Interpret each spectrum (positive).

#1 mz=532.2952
strong (>30%): 126.022 [C2H8NO3S+] 317.227 [C24H29+] 335.237 [C24H31O+] 336.241
medium (5-30%): 86.097 [C5H12N+] 95.086 [C7H11+] 157.102 [C12H13+] 159.117 [C12H15+] 197.133 [C15H17+] 199.149 [C15H19+] 208.064 [C7H14NO4S+] 209.133 [C16H17+] 227.143 [C16H19O+] 235.149 [C18H19+] 261.165 [C20H21+] 318.230 353.248 [C24H33O2+] 460.254 [C26H38NO4S+ (H8O4 lost)]
Result: Likely formula C26H45NO8S ([M+H]+, ion C26H46NO8S+). Likely class: Steroids and steroid derivatives. Confidence 0.93. RT = 3.0 min.
Chance of each structure for C26H45NO8S [M+H]+: CC(CCC(=O)NCCS(=O)(=O)O)C1CCC2(O)C3C(O)CC4CC(O)CC(O)C4(C)C3CCC12C 4% | CC(CCC(=O)NCCS(=O)(=O)O)C1CCC2C3C(O)C(O)C4CC(O)CCC4(C)C3CC(O)C12C (in silico) 3% | CC(CCC(=O)NCCS(=O)(=O)O)C1CCC2C3C(O)CC4CC(O)CC(O)C4(C)C3CC(O)C12C (in silico) 3% | not listed 90%

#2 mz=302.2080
strong (>30%): 86.097 [C5H12N+] 143.118 [C7H15N2O+]
medium (5-30%): 75.056 [C2H7N2O+] 132.102 [C6H14NO2+] 144.122 171.113 [C8H15N2O2+] 189.124 [C8H17N2O3+] 256.191
weak (<5%): 87.100 161.060 [C10H9O2+] 221.081
Result: Likely formula C14H27N3O4 ([M+H]+, ion C14H28N3O4+). Confidence 0.99. RT = 2.5 min.
Chance of each structure for C14H27N3O4 [M+H]+: Gly-Ile-Ile, CCC(C)C(NC(=O)C(NC(=O)CN)C(C)CC)C(=O)O 17% | Gly-Leu-Ile, CCC(C)C(NC(=O)C(CC(C)C)NC(=O)CN)C(=O)O 5% | Gly-Ile-Leu, CCC(C)C(NC(=O)CN)C(=O)NC(CC(C)C)C(=O)O 4% | not listed 74%

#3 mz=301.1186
strong (>30%): 255.113 [C15H15N2O2+ (CH2O2 lost)]
medium (5-30%): 227.081 [C13H11N2O2+ (C3H6O2 lost)] 227.118 [C14H15N2O+ (C2H2O3 lost)] 243.113 [C14H15N2O2+ (C2H2O2 lost)] 256.116 283.108 [C16H15N2O3+ (H2O lost)] 285.123 301.118 [precursor]
weak (<5%): 240.089 241.097 [C14H13N2O2+ (C2H4O2 lost)]
Result: Likely formula C16H16N2O4 ([M+H]+, ion C16H17N2O4+). Confidence 0.91. RT = 2.6 min

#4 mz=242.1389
strong (>30%): 83.049 [C5H7O+] 139.112 [C9H15O+] 167.107 [C10H15O2+ (C2H5NO2 lost)]
medium (5-30%): 69.034 [C4H5O+] 140.071 [C7H10NO2+] 140.116 168.110
Result: Ion formula C12H20NO4+; adduct and structure open. Likely class: Carboxylic acids and derivatives. Confidence 1.00. RT = 2.9 min

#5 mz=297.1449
strong (>30%): 134.097 [C9H12N+] 192.102 [C11H14NO2+] 239.139 [C12H19N2O3+ (C2H2O2 lost)]
medium (5-30%): 84.081 [C5H10N+] 87.044 [C4H7O2+] 121.101 [C9H13+] 130.087 [C6H12NO2+] 135.100 146.097 [C10H12N+] 193.106 193.866 197.129 [C10H17N2O2+] 232.928 240.142 251.139 [C13H19N2O3+ (CH2O2 lost)] 255.134 [C12H19N2O4+ (C2H2O lost)] 297.145 [precursor]
weak (<5%): 86.097 [C5H12N+]
Result: Likely formula C14H20N2O5 ([M+H]+, ion C14H21N2O5+). Confidence 0.96. RT = 2.6 min.
Chance of each structure for C14H20N2O5 [M+H]+: CC(=O)NC(CCCCn1cccc1C(=O)CO)C(=O)O (in silico) 11% | CC(=O)NC(CCCCn1c(C=O)ccc1CO)C(=O)O (in silico) 3% | not listed 86%

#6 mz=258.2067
strong (>30%): 240.196 [C14H26NO2+ (H2O lost)] 258.206 [precursor]
medium (5-30%): 91.889 130.050 [C5H8NO3+] 222.185 [C14H24NO+ (2 H2O lost)]
weak (<5%): 68.982 91.882 173.054 179.871 196.808 198.872 202.787
Result: Ion formula C14H28NO3+; adduct and structure open. Confidence 0.92. RT = 2.5 min.
Chance of each structure for C14H27NO3 [M+H]+: CC1NC(CCCCCCCC(=O)O)CCC1O 11% | CC(C)(CCNCC1(O)CCCC1)CCC(=O)O 3% | not listed 86%

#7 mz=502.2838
strong (>30%): 126.022 [C2H8NO3S+] 197.081 [C10H13O4+]
medium (5-30%): 86.097 [C5H12N+] 91.889 95.086 [C7H11+] 109.102 [C8H13+] 121.102 [C9H13+] 147.117 [C11H15+] 159.117 [C12H15+] 161.133 [C12H17+] 281.227 293.139 [C16H21O5+] 305.226 [C23H29+] 323.237 [C23H31O+] 324.241 341.249 [C23H33O2+] 448.252 [C25H38NO4S+ (3 H2O lost)] 466.265
Result: Likely formula C25H43NO7S ([M+H]+, ion C25H44NO7S+). Confidence 0.95. RT = 3.1 min.
Chance of each structure for C25H43NO7S [M+H]+: CC(CC(=O)NCCS(=O)(=O)O)C1CCC2C3C(O)C(O)C4CC(O)CCC4(C)C3CCC12C (in silico) 15% | not listed 85%

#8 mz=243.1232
strong (>30%): 119.086 [C9H11+] 161.096 [C11H13O+ (CH6O4 lost)] 165.091 [C10H13O2+ (C2H6O3 lost)] 179.107 [C11H15O2+ (CH2O2 + H2O lost)]
medium (5-30%): 69.070 [C5H9+] 74.097 77.880 86.097 91.054 [C7H7+] 109.029 [C6H5O2+] 117.070 [C9H9+] 133.102 [C10H13+] 137.096 [C9H13O+] 163.112 [C11H15O+ (CH4O4 lost)] 180.110 189.091 [C12H13O2+ (3 H2O lost)] 207.102 [C12H15O3+ (2 H2O lost)] 225.112 [C12H17O4+ (H2O lost)]
Result: Likely formula C12H18O5 ([M+H]+, ion C12H19O5+). Confidence 0.87. RT = 2.7 min

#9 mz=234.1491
strong (>30%): 201.115 [C13H15NO+•] 216.138 [C14H18NO+ (H2O lost)]
medium (5-30%): 111.044 [C6H7O2+] 188.107 [C12H14NO+ (C2H6O lost)] 202.119 217.142 234.148 [precursor]
weak (<5%): 186.091 [C12H12NO+ (C2H8O lost)] 211.019
Result: Ion formula C14H20NO2+; adduct and structure open. Likely class: Indoles and derivatives. Confidence 1.00. RT = 2.9 min

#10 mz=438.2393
strong (>30%): 72.081 [C4H10N+] 147.044 [C9H7O2+] 204.102 [C12H14NO2+] 292.202 [C16H26N3O2+]
medium (5-30%): 148.048 203.118 [C12H15N2O+] 205.106 221.129 [C12H17N2O2+] 274.192 [C16H24N3O+] 275.176 [C16H23N2O2+] 293.206 438.239 [precursor]
weak (<5%): 70.065 218.117
Result: Formula C25H31N3O4, ion [M+H]+. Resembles Dicoumaroyl Spermidine (O=C(C=Cc1ccc(O)cc1)NCCCCNCCCNC(=O)C=Cc1ccc(O)cc1) but not peak for peak; possibly an isomer. RT = 2.8 min

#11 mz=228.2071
strong (>30%): 72.081 [C4H10N+] 156.138 [C9H18NO+ (C3H8N2 lost)] 183.150 [C10H19N2O+ (C2H7N lost)]
weak (<5%): 149.060 157.142 184.153
Result: Ion formula C12H26N3O+; adduct and structure open. Confidence 0.92. RT = 3.2 min

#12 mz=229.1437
strong (>30%): 67.055 [C5H7+] 109.101 [C8H13+] 229.143 [precursor]
medium (5-30%): 55.055 [C4H7+] 57.034 [C3H5O+] 59.050 [C3H7O+] 71.049 [C4H7O+] 81.070 [C6H9+] 91.054 [C7H7+] 91.888 95.086 [C7H11+] 110.105 119.086 [C9H11+] 137.096 [C9H13O+ (C3H8O3 lost)] 155.107 [C9H15O2+ (C3H6O2 lost)] 173.118 [C9H17O3+ (C3H4O lost)]
weak (<5%): 83.086 [C6H11+] 91.891
Result: Likely formula C12H20O4 ([M+H]+, ion C12H21O4+). Confidence 0.95. RT = 3.1 min

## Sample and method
Organism: Mus musculus
Instrument: Q Exactive
Study design: Germ-free reporter mice were mono-colonized with individual gut bacterial strains, and fecal metabolomes were profiled by LC-MS/MS. Germ-free and SPF mice and blanks are included as references.
This injection: material: feces
Data set: Mono-Colonized GF Reporter Mice
